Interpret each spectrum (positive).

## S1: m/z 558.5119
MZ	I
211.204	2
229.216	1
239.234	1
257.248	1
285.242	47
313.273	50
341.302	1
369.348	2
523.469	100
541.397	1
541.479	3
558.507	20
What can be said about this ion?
Tentative composition C33H68NO5+. RT 7.4 min.
Peak assignments: 285.242 C17H33O3+; 313.273 C19H37O3+; 523.469 C33H63O4+ (H2O + NH3 lost); 558.507 C33H68NO5+ precursor

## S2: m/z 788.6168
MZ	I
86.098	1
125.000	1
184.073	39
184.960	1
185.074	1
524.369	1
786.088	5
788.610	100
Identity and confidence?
Level 3: PC 36:1 | C44H86NO8P | [M+H]+. RT 7.6 min.
Peak assignments: 184.073 C5H15NO4P+; 788.610 C44H87NO8P+ precursor

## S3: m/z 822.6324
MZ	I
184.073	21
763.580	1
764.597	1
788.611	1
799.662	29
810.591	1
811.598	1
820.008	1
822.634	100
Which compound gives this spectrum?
[M+H]+ of PC O-40:5, C48H88NO7P (rule-based lipid annotation). RT 7.6 min.
Peak assignments: 184.073 C5H15NO4P+; 764.597 C45H83NO6P+ (C3H6O lost); 822.634 C48H89NO7P+ precursor

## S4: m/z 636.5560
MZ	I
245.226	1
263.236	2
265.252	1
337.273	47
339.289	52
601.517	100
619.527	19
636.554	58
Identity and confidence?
Head-group and chain ions give diacylglycerol: DG 18:1_18:2, C39H70O5, [M+NH4]+. RT 7.7 min.
Peak assignments: 337.273 C21H37O3+; 339.289 C21H39O3+; 601.517 C39H69O4+ (H2O + NH3 lost); 619.527 C39H71O5+ (NH3 lost); 636.554 C39H74NO5+ precursor

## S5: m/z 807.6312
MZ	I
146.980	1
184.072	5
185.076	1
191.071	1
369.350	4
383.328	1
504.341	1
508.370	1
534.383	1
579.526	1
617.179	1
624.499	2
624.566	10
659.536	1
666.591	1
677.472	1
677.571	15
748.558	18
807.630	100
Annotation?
[M+Na]+ of SM 40:2;O2, C45H89N2O6P. RT 7.8 min.
Peak assignments: 748.558 C42H80NNaO6P+ (C3H9N lost); 807.630 C45H89N2NaO6P+ precursor

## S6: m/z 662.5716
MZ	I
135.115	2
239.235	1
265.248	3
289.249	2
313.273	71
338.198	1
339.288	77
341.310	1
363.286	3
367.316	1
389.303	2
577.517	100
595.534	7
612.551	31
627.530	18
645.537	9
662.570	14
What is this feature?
[M+NH4]+ of DG 38:4, C41H72O5 (rule-based lipid annotation). RT 8.0 min.
Peak assignments: 313.273 C19H37O3+; 339.288 C21H39O3+; 577.517 C37H69O4+ (C4H7NO lost); 662.570 C41H76NO5+ precursor

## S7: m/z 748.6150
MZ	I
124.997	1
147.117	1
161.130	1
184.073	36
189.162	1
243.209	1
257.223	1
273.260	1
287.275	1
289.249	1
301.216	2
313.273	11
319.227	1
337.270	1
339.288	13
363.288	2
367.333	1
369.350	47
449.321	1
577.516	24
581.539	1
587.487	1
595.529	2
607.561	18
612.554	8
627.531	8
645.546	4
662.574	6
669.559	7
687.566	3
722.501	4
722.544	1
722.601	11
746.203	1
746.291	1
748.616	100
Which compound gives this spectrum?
Level 3: PC O-34:0 | C42H86NO7P | [M+H]+. Only the total of carbons and double bonds is known. RT 8.0 min.
Peak assignments: 184.073 C5H15NO4P+; 301.216 C20H29O2+; 313.273 C19H37O3+; 339.288 C21H39O3+; 363.288 C23H39O3+; 369.350 C27H45+; 669.559 C40H78O5P+ (C2H9NO2 lost); 687.566 C40H80O6P+ (C2H7NO lost); 722.601 C40H85NO7P+ (C2H2 lost); 748.616 C42H87NO7P+ precursor

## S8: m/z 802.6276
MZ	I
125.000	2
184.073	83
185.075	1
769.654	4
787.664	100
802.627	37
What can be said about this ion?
phosphatidylcholine; PC 37:1; C45H88NO8P; [M+H]+. RT 8.0 min.
Peak assignments: 184.073 C5H15NO4P+; 802.627 C45H89NO8P+ precursor

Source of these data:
Organism or sample type: Homo sapiens
This injection: material: plasma
Title: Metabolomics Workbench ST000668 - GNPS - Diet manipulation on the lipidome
